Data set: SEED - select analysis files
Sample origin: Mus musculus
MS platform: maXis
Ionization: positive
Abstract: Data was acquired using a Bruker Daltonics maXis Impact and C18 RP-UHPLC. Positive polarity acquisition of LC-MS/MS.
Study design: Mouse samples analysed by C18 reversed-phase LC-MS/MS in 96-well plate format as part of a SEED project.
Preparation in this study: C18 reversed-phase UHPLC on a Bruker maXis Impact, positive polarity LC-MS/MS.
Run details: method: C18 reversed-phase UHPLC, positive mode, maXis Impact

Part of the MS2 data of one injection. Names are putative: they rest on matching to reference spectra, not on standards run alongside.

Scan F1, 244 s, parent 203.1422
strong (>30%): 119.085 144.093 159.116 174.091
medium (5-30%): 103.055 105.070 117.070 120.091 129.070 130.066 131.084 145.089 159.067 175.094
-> The ion is C14H19O+. Estimated probability 1.00.
Assigned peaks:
m/z 105.070 C8H9+
m/z 117.070 C9H9+
m/z 119.085 C9H11+
m/z 129.070 C10H9+
m/z 131.084 C10H11+
m/z 144.093 C11H12+•
m/z 159.116 C12H15+

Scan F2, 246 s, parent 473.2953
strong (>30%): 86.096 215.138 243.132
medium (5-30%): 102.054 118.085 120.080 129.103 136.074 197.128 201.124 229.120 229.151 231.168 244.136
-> Likely formula C22H40N4O7 ([M+H]+, ion C22H41N4O7+). Estimated probability 0.97.
Assigned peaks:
m/z 86.096 C5H12N+
m/z 102.054 C4H8NO2+
m/z 118.085 C5H12NO2+
m/z 120.080 C8H10N+
m/z 129.103 C6H13N2O+
m/z 136.074 C8H10NO+
m/z 197.128 C10H17N2O2+
m/z 215.138 C10H19N2O3+
m/z 231.168 C11H23N2O3+
m/z 243.132 C11H19N2O4+

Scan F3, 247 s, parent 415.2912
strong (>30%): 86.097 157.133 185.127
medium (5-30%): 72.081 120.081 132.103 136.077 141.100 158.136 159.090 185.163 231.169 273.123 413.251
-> Likely formula C20H38N4O5 ([M+H]+, ion C20H39N4O5+). Class: Polypeptides. Estimated probability 0.95.
Assigned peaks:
m/z 72.081 C4H10N+
m/z 86.097 C5H12N+
m/z 120.081 C8H10N+
m/z 157.133 C8H17N2O+
m/z 185.127 C9H17N2O2+
m/z 231.169 C11H23N2O3+

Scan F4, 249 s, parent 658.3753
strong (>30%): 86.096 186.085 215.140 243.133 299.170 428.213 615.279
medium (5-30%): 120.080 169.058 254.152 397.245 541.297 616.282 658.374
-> Likely formula C29H51N7O10 ([M+H]+, ion C29H52N7O10+). Class: Carboxylic acids and derivatives. Estimated probability 0.95.
Assigned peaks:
m/z 86.096 C5H12N+
m/z 120.080 C8H10N+
m/z 169.058 C5H7N5O2+•
m/z 215.140 C13H17N3+•
m/z 243.133 C11H19N2O4+
m/z 254.152 C17H20NO+
m/z 397.245 C21H35NO6+•
m/z 428.213 C18H30N5O7+
m/z 658.374 precursor

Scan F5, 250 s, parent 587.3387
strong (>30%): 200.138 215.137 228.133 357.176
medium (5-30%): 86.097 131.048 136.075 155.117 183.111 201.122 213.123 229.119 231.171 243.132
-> Likely formula C26H46N6O9 ([M+H]+, ion C26H47N6O9+). Class: Carboxylic acids and derivatives. Estimated probability 0.96.
Assigned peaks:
m/z 131.048 C9H7O+
m/z 136.075 C8H10NO+
m/z 155.117 C8H15N2O+
m/z 183.111 C9H15N2O2+
m/z 200.138 C9H18N3O2+
m/z 201.122 C9H17N2O3+
m/z 213.123 C10H17N2O3+
m/z 215.137 C10H19N2O3+
m/z 228.133 C10H18N3O3+
m/z 229.119 C11H13N6+
m/z 231.171 C14H21N3+•
m/z 243.132 C11H19N2O4+
m/z 357.176 C15H25N4O6+

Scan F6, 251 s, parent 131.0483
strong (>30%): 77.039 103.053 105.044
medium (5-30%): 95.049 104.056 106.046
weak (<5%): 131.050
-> The ion is C9H7O+. Estimated probability 1.00.
Assigned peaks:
m/z 77.039 C6H5+
m/z 103.053 C8H7+
m/z 131.050 precursor

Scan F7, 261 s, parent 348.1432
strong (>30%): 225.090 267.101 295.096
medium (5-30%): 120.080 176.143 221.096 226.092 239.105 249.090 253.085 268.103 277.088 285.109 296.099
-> Likely formula C18H18O6 ([M+NH4]+, ion C18H22NO6+). Estimated probability 0.95.
Assigned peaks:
m/z 176.143 C12H18N+
m/z 221.096 C16H13O+
m/z 225.090 C15H13O2+
m/z 239.105 C16H15O2+
m/z 249.090 C17H13O2+
m/z 253.085 C16H13O3+
m/z 267.101 C17H15O3+
m/z 295.096 C18H15O4+

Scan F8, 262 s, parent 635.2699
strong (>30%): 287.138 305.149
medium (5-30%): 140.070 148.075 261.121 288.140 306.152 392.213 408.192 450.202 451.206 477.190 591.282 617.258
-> Likely formula C33H38N4O9 ([M+H]+, ion C33H39N4O9+). Class: Tetrapyrroles and derivatives. Estimated probability 0.92.
Assigned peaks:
m/z 140.070 C7H10NO2+
m/z 148.075 C9H10NO+
m/z 261.121 C14H17N2O3+
m/z 287.138 C16H19N2O3+
m/z 305.149 C16H21N2O4+
m/z 451.206 C22H31N2O8+
m/z 477.190 C28H29O7+
m/z 617.258 C33H37N4O8+

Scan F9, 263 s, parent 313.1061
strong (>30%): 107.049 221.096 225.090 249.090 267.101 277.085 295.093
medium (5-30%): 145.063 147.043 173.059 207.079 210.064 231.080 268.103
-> The ion is best explained as C18H17O5+.
Assigned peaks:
m/z 107.049 C7H7O+
m/z 147.043 C9H7O2+
m/z 173.059 C11H9O2+
m/z 207.079 C15H11O+
m/z 221.096 C16H13O+
m/z 225.090 C15H13O2+
m/z 231.080 C17H11O+
m/z 249.090 C17H13O2+
m/z 267.101 C17H15O3+
m/z 277.085 C18H13O3+

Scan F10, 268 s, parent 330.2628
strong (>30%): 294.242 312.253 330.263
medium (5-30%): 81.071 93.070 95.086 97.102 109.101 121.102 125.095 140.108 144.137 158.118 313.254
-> Likely formula C18H35NO4 ([M+H]+, ion C18H36NO4+). Estimated probability 0.78.
Assigned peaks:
m/z 93.070 C7H9+
m/z 95.086 C7H11+
m/z 97.102 C7H13+
m/z 109.101 C8H13+
m/z 125.095 C8H13O+
m/z 144.137 C8H18NO+
m/z 294.242 C18H32NO2+
m/z 312.253 C18H34NO3+
m/z 330.263 precursor

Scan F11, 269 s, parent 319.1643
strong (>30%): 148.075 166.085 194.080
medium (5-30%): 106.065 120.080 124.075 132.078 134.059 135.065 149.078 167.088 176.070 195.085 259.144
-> Likely formula C17H22N2O4 ([M+H]+, ion C17H23N2O4+). Estimated probability 0.88.
Assigned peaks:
m/z 106.065 C7H8N+
m/z 120.080 C8H10N+
m/z 124.075 C7H10NO+
m/z 134.059 C8H8NO+
m/z 135.065 C5H11O4+
m/z 148.075 C9H10NO+
m/z 166.085 C9H12NO2+
m/z 176.070 C10H10NO2+
m/z 194.080 C10H12NO3+
m/z 259.144 C15H19N2O2+

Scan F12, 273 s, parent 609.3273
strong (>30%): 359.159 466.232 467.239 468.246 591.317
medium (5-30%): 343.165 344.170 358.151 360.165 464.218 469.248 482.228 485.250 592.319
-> Likely formula C33H44N4O7 ([M+H]+, ion C33H45N4O7+). Class: Tetrapyrroles and derivatives. Estimated probability 0.99.
Assigned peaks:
m/z 343.165 C19H23N2O4+
m/z 344.170 C16H26NO7+
m/z 358.151 C19H22N2O5+•
m/z 359.159 C19H23N2O5+
m/z 466.232 C26H32N3O5+
m/z 468.246 C26H34N3O5+
m/z 485.250 C28H37O7+
m/z 591.317 C33H43N4O6+

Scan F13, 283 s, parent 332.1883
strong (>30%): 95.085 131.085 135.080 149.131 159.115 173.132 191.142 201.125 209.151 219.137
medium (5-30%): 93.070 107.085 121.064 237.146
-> The ion is C16H30NO4S+. Estimated probability 0.90.
Assigned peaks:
m/z 93.070 C7H9+
m/z 95.085 C7H11+
m/z 107.085 C8H11+
m/z 121.064 C8H9O+
m/z 131.085 C10H11+
m/z 135.080 C9H11O+
m/z 159.115 C12H15+
m/z 173.132 C13H17+
m/z 191.142 C13H19O+
m/z 219.137 C14H19O2+

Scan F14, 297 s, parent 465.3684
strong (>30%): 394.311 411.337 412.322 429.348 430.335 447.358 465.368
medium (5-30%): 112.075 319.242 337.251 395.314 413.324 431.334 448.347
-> [M+H]+ of C27H48N2O4: 1,3-diaminopropane-CA, CC(CCC(=O)NCCCN)C1CCC2C3C(O)CC4CC(O)CCC4(C)C3CC(O)C12C, or an isomer much like it. Class: Steroids and steroid derivatives. Estimated probability 0.93.
Chance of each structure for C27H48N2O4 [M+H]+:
1,3-diaminopropane-CA, CC(CCC(=O)NCCCN)C1CCC2C3C(O)CC4CC(O)CCC4(C)C3CC(O)C12C (0.36)
CC(CCC(=O)NCCCN)C1CCC2C3C(O)C(O)C4CC(O)CCC4(C)C3CCC12C (in silico) (0.03)
something else (0.61)
Assigned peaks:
m/z 112.075 C6H10NO+
m/z 319.242 C24H31+
m/z 337.251 C24H33O+
m/z 394.311 C27H40NO+
m/z 411.337 C27H43N2O+
m/z 429.348 C27H45N2O2+
m/z 447.358 C27H47N2O3+
m/z 465.368 precursor

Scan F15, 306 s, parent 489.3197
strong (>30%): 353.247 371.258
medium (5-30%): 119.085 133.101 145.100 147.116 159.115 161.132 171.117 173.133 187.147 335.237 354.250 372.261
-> The ion is C29H45O6+. Another ion of the same compound would help confirm this. Estimated probability 0.92.
Assigned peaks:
m/z 119.085 C9H11+
m/z 133.101 C10H13+
m/z 145.100 C11H13+
m/z 147.116 C11H15+
m/z 159.115 C12H15+
m/z 161.132 C12H17+
m/z 171.117 C13H15+
m/z 187.147 C14H19+
m/z 353.247 C24H33O2+
m/z 371.258 C24H35O3+

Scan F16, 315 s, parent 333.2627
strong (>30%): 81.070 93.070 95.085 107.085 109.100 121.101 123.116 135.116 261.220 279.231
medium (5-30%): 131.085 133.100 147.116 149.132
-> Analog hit: 8-hydroxy-8-(3-octyloxiran-2-yl)octanoic acid | CCCCCCCCC1OC1C(O)CCCCCCC(=O)O | [M+H]+ | delta +18.0106 | +H2O. Ion formula C18H37O5+. Probably water added: a hydrated form, or a less dehydrated ion of the same compound; the site is not known. The link is tentative.
Assigned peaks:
m/z 81.070 C6H9+
m/z 93.070 C7H9+
m/z 95.085 C7H11+
m/z 107.085 C8H11+
m/z 109.100 C8H13+
m/z 121.101 C9H13+
m/z 123.116 C9H15+
m/z 131.085 C10H11+
m/z 135.116 C10H15+
m/z 147.116 C11H15+
m/z 149.132 C11H17+
m/z 261.220 C18H29O+
m/z 279.231 C18H31O2+

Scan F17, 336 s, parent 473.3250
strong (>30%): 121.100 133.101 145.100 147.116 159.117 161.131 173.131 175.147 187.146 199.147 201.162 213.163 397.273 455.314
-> The ion is C29H45O5+. Estimated probability 1.00.
Assigned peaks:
m/z 121.100 C9H13+
m/z 133.101 C10H13+
m/z 145.100 C11H13+
m/z 147.116 C11H15+
m/z 159.117 C12H15+
m/z 161.131 C12H17+
m/z 173.131 C13H17+
m/z 175.147 C13H19+
m/z 187.146 C14H19+
m/z 199.147 C15H19+
m/z 201.162 C15H21+
m/z 213.163 C16H21+
m/z 397.273 C26H37O3+
m/z 455.314 C29H43O4+

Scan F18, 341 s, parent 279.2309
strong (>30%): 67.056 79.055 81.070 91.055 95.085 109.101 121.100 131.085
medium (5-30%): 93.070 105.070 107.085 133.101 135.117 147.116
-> The ion is C18H31O2+. Class: Fatty Acyls. Estimated probability 1.00.
Assigned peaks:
m/z 79.055 C6H7+
m/z 81.070 C6H9+
m/z 91.055 C7H7+
m/z 93.070 C7H9+
m/z 95.085 C7H11+
m/z 105.070 C8H9+
m/z 107.085 C8H11+
m/z 109.101 C8H13+
m/z 121.100 C9H13+
m/z 131.085 C10H11+
m/z 133.101 C10H13+
m/z 135.117 C10H15+
m/z 147.116 C11H15+

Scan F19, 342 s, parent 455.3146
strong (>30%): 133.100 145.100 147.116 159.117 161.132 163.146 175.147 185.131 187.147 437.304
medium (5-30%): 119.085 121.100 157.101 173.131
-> The ion is C29H43O4+. Estimated probability 0.99.
Assigned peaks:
m/z 119.085 C9H11+
m/z 121.100 C9H13+
m/z 133.100 C10H13+
m/z 145.100 C11H13+
m/z 147.116 C11H15+
m/z 157.101 C12H13+
m/z 159.117 C12H15+
m/z 161.132 C12H17+
m/z 173.131 C13H17+
m/z 175.147 C13H19+
m/z 185.131 C14H17+
m/z 187.147 C14H19+
m/z 437.304 C29H41O3+

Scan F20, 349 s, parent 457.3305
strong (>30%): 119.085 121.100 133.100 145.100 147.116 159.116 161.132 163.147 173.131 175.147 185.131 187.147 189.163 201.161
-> The ion is C29H45O4+. Estimated probability 1.00.
Assigned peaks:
m/z 119.085 C9H11+
m/z 121.100 C9H13+
m/z 133.100 C10H13+
m/z 145.100 C11H13+
m/z 147.116 C11H15+
m/z 159.116 C12H15+
m/z 161.132 C12H17+
m/z 163.147 C12H19+
m/z 173.131 C13H17+
m/z 175.147 C13H19+
m/z 185.131 C14H17+
m/z 187.147 C14H19+
m/z 189.163 C14H21+

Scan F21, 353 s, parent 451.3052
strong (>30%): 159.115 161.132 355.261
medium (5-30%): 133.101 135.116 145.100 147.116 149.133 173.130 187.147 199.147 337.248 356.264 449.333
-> Likely formula C26H42O6 ([M+H]+, ion C26H43O6+). Class: Steroids and steroid derivatives. Estimated probability 0.93.
Assigned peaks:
m/z 133.101 C10H13+
m/z 135.116 C10H15+
m/z 145.100 C11H13+
m/z 147.116 C11H15+
m/z 149.133 C11H17+
m/z 159.115 C12H15+
m/z 161.132 C12H17+
m/z 187.147 C14H19+
m/z 199.147 C15H19+
m/z 355.261 C24H35O2+

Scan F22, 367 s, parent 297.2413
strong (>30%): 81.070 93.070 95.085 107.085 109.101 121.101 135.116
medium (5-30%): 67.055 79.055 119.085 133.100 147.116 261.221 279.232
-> The ion is C18H33O3+. Possibly formed in the source. Estimated probability 1.00.
Assigned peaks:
m/z 79.055 C6H7+
m/z 81.070 C6H9+
m/z 93.070 C7H9+
m/z 95.085 C7H11+
m/z 107.085 C8H11+
m/z 109.101 C8H13+
m/z 119.085 C9H11+
m/z 121.101 C9H13+
m/z 133.100 C10H13+
m/z 135.116 C10H15+
m/z 147.116 C11H15+
m/z 261.221 C18H29O+
m/z 279.232 C18H31O2+

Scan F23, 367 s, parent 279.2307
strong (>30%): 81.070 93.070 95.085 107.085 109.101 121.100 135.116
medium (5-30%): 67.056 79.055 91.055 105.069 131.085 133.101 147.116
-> The ion is C18H31O2+. Class: Fatty Acyls. Estimated probability 1.00.
Assigned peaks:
m/z 79.055 C6H7+
m/z 81.070 C6H9+
m/z 91.055 C7H7+
m/z 93.070 C7H9+
m/z 95.085 C7H11+
m/z 105.069 C8H9+
m/z 107.085 C8H11+
m/z 109.101 C8H13+
m/z 121.100 C9H13+
m/z 131.085 C10H11+
m/z 133.101 C10H13+
m/z 135.116 C10H15+
m/z 147.116 C11H15+

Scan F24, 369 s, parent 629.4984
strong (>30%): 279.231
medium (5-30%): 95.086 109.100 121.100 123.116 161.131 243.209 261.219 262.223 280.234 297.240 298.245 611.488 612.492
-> The ion is C36H69O8+. Estimated probability 0.93.
Assigned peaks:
m/z 95.086 C7H11+
m/z 109.100 C8H13+
m/z 121.100 C9H13+
m/z 123.116 C9H15+
m/z 161.131 C12H17+
m/z 243.209 C18H27+
m/z 261.219 C18H29O+
m/z 279.231 C18H31O2+
m/z 297.240 C18H33O3+
m/z 611.488 C36H67O7+

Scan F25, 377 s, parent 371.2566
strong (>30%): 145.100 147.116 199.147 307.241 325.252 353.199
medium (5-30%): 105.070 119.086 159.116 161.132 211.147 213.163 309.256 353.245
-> The ion is C24H35O3+. Class: Steroids and steroid derivatives. Estimated probability 1.00.
Chance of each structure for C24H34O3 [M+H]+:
CC(CCC(=O)O)C1CCC2C3C=CC4C=CCCC4(C)C3CC(=O)C12C (in silico) (0.10)
3-Oxo-5beta-chola-8(14),11-dien-24-oic Acid, CC(CCC(=O)O)C1CCC2=C3CCC4CC(=O)CCC4(C)C3C=CC21C (0.04)
something else (0.86)
Assigned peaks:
m/z 105.070 C8H9+
m/z 119.086 C9H11+
m/z 145.100 C11H13+
m/z 147.116 C11H15+
m/z 159.116 C12H15+
m/z 161.132 C12H17+
m/z 199.147 C15H19+
m/z 211.147 C16H19+
m/z 213.163 C16H21+
m/z 307.241 C23H31+
m/z 309.256 C23H33+
m/z 325.252 C23H33O+
m/z 353.245 C24H33O2+

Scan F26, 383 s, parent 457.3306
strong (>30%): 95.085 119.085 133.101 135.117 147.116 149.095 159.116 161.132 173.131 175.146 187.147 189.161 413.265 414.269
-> The ion is C29H45O4+. Estimated probability 0.91.
Assigned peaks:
m/z 95.085 C7H11+
m/z 119.085 C9H11+
m/z 133.101 C10H13+
m/z 135.117 C10H15+
m/z 147.116 C11H15+
m/z 149.095 C10H13O+
m/z 159.116 C12H15+
m/z 161.132 C12H17+
m/z 173.131 C13H17+
m/z 175.146 C13H19+
m/z 187.147 C14H19+
m/z 413.265 C26H37O4+

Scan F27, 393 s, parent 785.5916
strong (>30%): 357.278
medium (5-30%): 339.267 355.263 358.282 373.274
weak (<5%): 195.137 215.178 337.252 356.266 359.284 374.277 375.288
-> The ion is C48H81O8+. Class: Steroids and steroid derivatives. Estimated probability 1.00.
Chance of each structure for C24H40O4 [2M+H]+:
Deoxycholic acid, CC(CCC(=O)O)C1CCC2C3CCC4CC(O)CCC4(C)C3CC(O)C12C (0.30)
ChenoDeoxyCholic acid, CC(CCC(=O)O)C1CCC2C3C(O)CC4CC(O)CCC4(C)C3CCC12C (0.13)
Hyodeoxycholic acid, CC(CCC(=O)O)C1CCC2C3CC(O)C4CC(O)CCC4(C)C3CCC12C (0.05)
CC(CCC(=O)O)C1CCC2C3CCC4CC(O)CCC4(C)C3C(O)CC12C (0.04)
1beta,3alpha-Dihydroxy-5beta-cholan-24-oic Acid, CC(CCC(=O)O)C1CCC2C3CCC4CC(O)CC(O)C4(C)C3CCC12C (0.03)
something else (0.45)
Assigned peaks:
m/z 337.252 C24H33O+
m/z 339.267 C24H35O+
m/z 355.263 C24H35O2+
m/z 357.278 C24H37O2+
m/z 373.274 C24H37O3+

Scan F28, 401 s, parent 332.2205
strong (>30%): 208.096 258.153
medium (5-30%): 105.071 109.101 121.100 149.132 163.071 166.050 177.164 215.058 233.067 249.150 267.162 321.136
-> The ion is C20H30NO3+. Estimated probability 0.91.
Assigned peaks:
m/z 109.101 C8H13+
m/z 121.100 C9H13+
m/z 149.132 C11H17+
m/z 166.050 C8H8NO3+
m/z 177.164 C13H21+
m/z 208.096 C11H14NO3+
m/z 249.150 C18H19N+•
m/z 267.162 C18H21NO+•

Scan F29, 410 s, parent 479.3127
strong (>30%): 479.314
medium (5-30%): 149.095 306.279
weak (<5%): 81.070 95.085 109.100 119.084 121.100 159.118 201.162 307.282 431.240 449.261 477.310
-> The ion is C29H44NaO4+. Another ion of the same compound would help confirm this. Estimated probability 0.94.
Assigned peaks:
m/z 81.070 C6H9+
m/z 95.085 C7H11+
m/z 109.100 C8H13+
m/z 119.084 C9H11+
m/z 121.100 C9H13+
m/z 149.095 C10H13O+
m/z 201.162 C15H21+

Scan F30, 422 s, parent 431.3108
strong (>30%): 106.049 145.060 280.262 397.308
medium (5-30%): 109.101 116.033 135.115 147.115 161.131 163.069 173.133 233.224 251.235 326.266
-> Likely formula C22H42N2O6 ([M+H]+, ion C22H43N2O6+). Class: Carboxylic acids and derivatives. Estimated probability 0.98.
Chance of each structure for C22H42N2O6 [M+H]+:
N-3-hydroxy-13-methyl-hexadecanoyl glycyl-serine, CC(C)CCCCCCCCCCCC(O)CC(=O)NCC(=O)NC(CO)C(=O)O (0.30)
CCCC(C)CCCCCCCCCC(O)CC(=O)NCC(=O)NC(CO)C(=O)O (0.04)
CCCCCCCCCCCCCCC(O)CC(=O)NCC(=O)NC(CO)C(=O)O (in silico) (0.03)
something else (0.63)
Assigned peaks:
m/z 106.049 C3H8NO3+
m/z 109.101 C8H13+
m/z 116.033 C4H6NO3+
m/z 135.115 C10H15+
m/z 145.060 C5H9N2O3+
m/z 161.131 C12H17+
m/z 233.224 C17H29+
m/z 251.235 C17H31O+
m/z 280.262 C18H34NO+
m/z 326.266 C19H36NO3+

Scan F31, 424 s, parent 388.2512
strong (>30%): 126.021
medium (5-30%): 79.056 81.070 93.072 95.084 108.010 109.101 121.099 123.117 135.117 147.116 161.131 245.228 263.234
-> Lipid FA 18:2 amide of taurine (C20H37NO4S, [M+H]+), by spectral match. Class: N-acyl amide.
Assigned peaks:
m/z 81.070 C6H9+
m/z 108.010 C2H6NO2S+
m/z 109.101 C8H13+
m/z 123.117 C9H15+
m/z 126.021 C2H8NO3S+
m/z 135.117 C10H15+
m/z 147.116 C11H15+
m/z 161.131 C12H17+
m/z 245.228 C15H33S+
m/z 263.234 C18H31O+

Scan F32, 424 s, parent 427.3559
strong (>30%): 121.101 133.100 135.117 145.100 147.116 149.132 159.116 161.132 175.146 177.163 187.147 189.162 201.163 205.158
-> The ion is C29H47O2+. Estimated probability 1.00.
Assigned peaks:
m/z 121.101 C9H13+
m/z 133.100 C10H13+
m/z 135.117 C10H15+
m/z 145.100 C11H13+
m/z 147.116 C11H15+
m/z 149.132 C11H17+
m/z 159.116 C12H15+
m/z 161.132 C12H17+
m/z 175.146 C13H19+
m/z 177.163 C13H21+
m/z 187.147 C14H19+
m/z 189.162 C14H21+
m/z 201.163 C15H21+
m/z 205.158 C14H21O+

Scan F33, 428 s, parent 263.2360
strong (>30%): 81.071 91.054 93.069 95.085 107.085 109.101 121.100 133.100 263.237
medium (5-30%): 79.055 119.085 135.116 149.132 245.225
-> The ion is C18H31O+. Class: Fatty Acyls. Estimated probability 1.00.
Assigned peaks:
m/z 91.054 C7H7+
m/z 93.069 C7H9+
m/z 95.085 C7H11+
m/z 107.085 C8H11+
m/z 109.101 C8H13+
m/z 119.085 C9H11+
m/z 121.100 C9H13+
m/z 133.100 C10H13+
m/z 135.116 C10H15+
m/z 149.132 C11H17+
m/z 245.225 C18H29+
m/z 263.237 precursor
